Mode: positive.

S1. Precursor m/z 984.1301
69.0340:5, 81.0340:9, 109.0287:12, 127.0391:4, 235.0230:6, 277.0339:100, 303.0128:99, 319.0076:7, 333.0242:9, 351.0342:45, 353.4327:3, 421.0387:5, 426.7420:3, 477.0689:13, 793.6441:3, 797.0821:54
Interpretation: The ion is C42H34NO27+. Eluted at 4.3 min.
Candidates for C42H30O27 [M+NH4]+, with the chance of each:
  0.08 COC(=O)C(=O)CC1C(=O)OC2C3COC(=O)c4cc(O)c(O)c(O)c4-c4c(cc(O)c(O)c4O)C(=O)OC2C(OC(=O)c2cc(O)c(O)c4c2C1C(=O)O4)C(OC(=O)c1cc(O)c(O)c(O)c1)O3
  0.04 COC(=O)C1(O)C(=O)C2=C3C(=O)OC(C2O)C(C2OC(=O)c4cc(O)c(O)c(O)c4-c4c(cc(O)c(O)c4O)C(=O)OCC2OC(=O)c2cc(O)c(O)c(O)c2)OC(=O)c2cc(O)c(O)c(O)c2C31
  0.88 other

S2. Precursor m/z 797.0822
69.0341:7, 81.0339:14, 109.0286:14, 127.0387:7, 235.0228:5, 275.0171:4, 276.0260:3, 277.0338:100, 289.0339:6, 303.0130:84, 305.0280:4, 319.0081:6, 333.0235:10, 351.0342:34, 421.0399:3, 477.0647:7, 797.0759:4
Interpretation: The ion is C35H25O22+. Likely class: Tannins. Eluted at 4.3 min.

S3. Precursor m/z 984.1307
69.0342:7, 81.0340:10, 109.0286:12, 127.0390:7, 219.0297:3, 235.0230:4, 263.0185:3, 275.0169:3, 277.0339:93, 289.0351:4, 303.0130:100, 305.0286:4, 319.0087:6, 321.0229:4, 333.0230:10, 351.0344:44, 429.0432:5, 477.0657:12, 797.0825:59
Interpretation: The ion is C42H34NO27+. Likely class: Tannins. Eluted at 4.3 min.
Candidates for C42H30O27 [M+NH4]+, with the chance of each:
  0.08 COC(=O)C(=O)CC1C(=O)OC2C3COC(=O)c4cc(O)c(O)c(O)c4-c4c(cc(O)c(O)c4O)C(=O)OC2C(OC(=O)c2cc(O)c(O)c4c2C1C(=O)O4)C(OC(=O)c1cc(O)c(O)c(O)c1)O3
  0.04 COC(=O)C1(O)C(=O)C2=C3C(=O)OC(C2O)C(C2OC(=O)c4cc(O)c(O)c(O)c4-c4c(cc(O)c(O)c4O)C(=O)OCC2OC(=O)c2cc(O)c(O)c(O)c2)OC(=O)c2cc(O)c(O)c(O)c2C31
  0.88 other

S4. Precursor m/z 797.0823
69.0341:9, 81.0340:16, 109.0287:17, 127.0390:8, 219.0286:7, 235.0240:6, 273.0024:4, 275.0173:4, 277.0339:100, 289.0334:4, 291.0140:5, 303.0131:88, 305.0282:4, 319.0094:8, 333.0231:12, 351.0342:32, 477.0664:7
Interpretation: Fragment formulas: 351.0342 C15H11O10+, 333.0231 C15H9O9+, 277.0339 C13H9O7+, 109.0287 C6H5O2+, 81.0340 C5H5O+, 69.0341 C4H5O+. The ion is C35H25O22+. Likely class: Tannins. Eluted at 4.3 min.

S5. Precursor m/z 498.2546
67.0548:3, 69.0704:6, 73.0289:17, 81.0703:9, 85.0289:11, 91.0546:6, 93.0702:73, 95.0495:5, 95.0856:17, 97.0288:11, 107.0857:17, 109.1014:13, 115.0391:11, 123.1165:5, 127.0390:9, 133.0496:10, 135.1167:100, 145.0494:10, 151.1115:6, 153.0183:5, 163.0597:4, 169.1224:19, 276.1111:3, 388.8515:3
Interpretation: Likely formula C21H36O12 ([M+NH4]+, ion C21H40NO12+). Eluted at 4.3 min.

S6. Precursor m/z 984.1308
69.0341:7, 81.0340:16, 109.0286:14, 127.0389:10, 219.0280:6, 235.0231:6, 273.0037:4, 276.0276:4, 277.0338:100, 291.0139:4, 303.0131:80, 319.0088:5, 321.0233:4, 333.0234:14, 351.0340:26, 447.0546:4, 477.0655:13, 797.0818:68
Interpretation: Fragment formulas: 797.0818 C35H25O22+, 351.0340 C15H11O10+, 277.0338 C13H9O7+, 81.0340 C5H5O+. The ion is C42H34NO27+. Eluted at 4.3 min.
Candidates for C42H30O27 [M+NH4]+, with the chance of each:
  0.08 COC(=O)C(=O)CC1C(=O)OC2C3COC(=O)c4cc(O)c(O)c(O)c4-c4c(cc(O)c(O)c4O)C(=O)OC2C(OC(=O)c2cc(O)c(O)c4c2C1C(=O)O4)C(OC(=O)c1cc(O)c(O)c(O)c1)O3
  0.04 COC(=O)C1(O)C(=O)C2=C3C(=O)OC(C2O)C(C2OC(=O)c4cc(O)c(O)c(O)c4-c4c(cc(O)c(O)c4O)C(=O)OCC2OC(=O)c2cc(O)c(O)c(O)c2)OC(=O)c2cc(O)c(O)c(O)c2C31
  0.88 other

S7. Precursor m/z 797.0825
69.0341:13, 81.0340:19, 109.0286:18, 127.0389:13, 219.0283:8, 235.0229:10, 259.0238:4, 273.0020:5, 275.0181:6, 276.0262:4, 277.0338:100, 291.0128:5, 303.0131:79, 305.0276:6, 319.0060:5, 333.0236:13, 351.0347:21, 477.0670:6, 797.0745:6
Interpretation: The ion is C35H25O22+. Likely class: Tannins. Eluted at 4.3 min.

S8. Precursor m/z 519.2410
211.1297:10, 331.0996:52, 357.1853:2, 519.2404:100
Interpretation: Fragment formulas: 331.0996 C12H20NaO9+, 211.1297 C10H20NaO3+. The ion is C22H40NaO12+. Eluted at 4.4 min.
Candidates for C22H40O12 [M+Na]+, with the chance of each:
  0.24 COC(=O)CCCCCCCCOC1OC(CO)C(O)CC1OC1OC(CO)C(O)C(O)C1O
  0.13 COC(=O)CCCCCCCCOC1OC(C)C(O)C(O)C1OC1OC(CO)C(O)C(O)C1O
  0.11 COC(=O)CCCCCCCCOC1CC(O)C(OC2OC(CO)C(O)C(O)C2O)C(CO)O1
  0.08 COC(=O)CCCCCCCCOC1OC(CO)CC(O)C1OC1OC(CO)C(O)C(O)C1O
  0.06 COC(=O)CCCCCCCCOC1OC(CO)C(O)C(O)C1OC1OC(C)C(O)C(O)C1O
  0.38 other

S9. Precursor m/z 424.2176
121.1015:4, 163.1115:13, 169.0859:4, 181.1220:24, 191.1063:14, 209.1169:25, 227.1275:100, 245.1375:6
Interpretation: Peaks explained: 227.1275 C12H19O4+, 209.1169 C12H17O3+, 191.1063 C12H15O2+, 181.1220 C11H17O2+. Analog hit: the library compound | CC1=C(COC2OC(CO)C(O)C(O)C2O)C(C(CO)C(=O)O)CC1 | [M+NH4]+ | delta +44.0262 | +C2H4O. So [M+NH4]+ of C18H30O10. The formula is firmer than the structure. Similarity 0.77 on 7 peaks. Eluted at 4.4 min.

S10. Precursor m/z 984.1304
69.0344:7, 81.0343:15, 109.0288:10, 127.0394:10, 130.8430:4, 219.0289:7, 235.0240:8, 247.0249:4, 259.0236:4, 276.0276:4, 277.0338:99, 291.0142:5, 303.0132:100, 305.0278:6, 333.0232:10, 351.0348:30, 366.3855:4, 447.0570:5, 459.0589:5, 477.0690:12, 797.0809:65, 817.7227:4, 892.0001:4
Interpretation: The ion is C42H34NO27+. Likely class: Tannins. Eluted at 4.4 min.
Candidates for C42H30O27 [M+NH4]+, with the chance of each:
  0.08 COC(=O)C(=O)CC1C(=O)OC2C3COC(=O)c4cc(O)c(O)c(O)c4-c4c(cc(O)c(O)c4O)C(=O)OC2C(OC(=O)c2cc(O)c(O)c4c2C1C(=O)O4)C(OC(=O)c1cc(O)c(O)c(O)c1)O3
  0.04 COC(=O)C1(O)C(=O)C2=C3C(=O)OC(C2O)C(C2OC(=O)c4cc(O)c(O)c(O)c4-c4c(cc(O)c(O)c4O)C(=O)OCC2OC(=O)c2cc(O)c(O)c(O)c2)OC(=O)c2cc(O)c(O)c(O)c2C31
  0.88 other

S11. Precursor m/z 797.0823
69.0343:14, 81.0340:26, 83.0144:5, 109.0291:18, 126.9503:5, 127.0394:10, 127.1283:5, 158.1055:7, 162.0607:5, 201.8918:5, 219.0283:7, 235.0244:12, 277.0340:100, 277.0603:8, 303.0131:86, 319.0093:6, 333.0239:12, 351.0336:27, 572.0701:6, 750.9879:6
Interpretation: Assigned ions: 351.0336 C15H11O10+, 277.0340 C13H9O7+, 109.0291 C6H5O2+, 81.0340 C5H5O+. The ion is C35H25O22+. Likely class: Tannins. Eluted at 4.4 min.

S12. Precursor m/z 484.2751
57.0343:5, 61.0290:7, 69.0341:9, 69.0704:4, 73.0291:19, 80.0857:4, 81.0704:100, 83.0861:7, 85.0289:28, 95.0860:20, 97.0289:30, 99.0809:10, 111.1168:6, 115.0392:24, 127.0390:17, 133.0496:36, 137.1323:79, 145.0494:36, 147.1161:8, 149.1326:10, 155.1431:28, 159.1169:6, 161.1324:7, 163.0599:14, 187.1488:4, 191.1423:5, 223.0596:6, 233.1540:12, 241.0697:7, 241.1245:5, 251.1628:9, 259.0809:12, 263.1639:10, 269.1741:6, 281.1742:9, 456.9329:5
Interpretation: Main product ions: 137.1323 C10H17+, 81.0704 C6H9+. Likely formula C21H38O11 ([M+NH4]+, ion C21H42NO11+). Eluted at 4.4 min.

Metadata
Organism or sample type: Pelargonium
MS platform: Orbitrap Fusion
Study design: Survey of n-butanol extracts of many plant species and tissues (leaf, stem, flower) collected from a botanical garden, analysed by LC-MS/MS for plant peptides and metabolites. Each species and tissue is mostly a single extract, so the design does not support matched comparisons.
Material: flower
Setting: botanical garden, adult live plants
Title: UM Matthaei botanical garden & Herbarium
Tags: Plant peptides
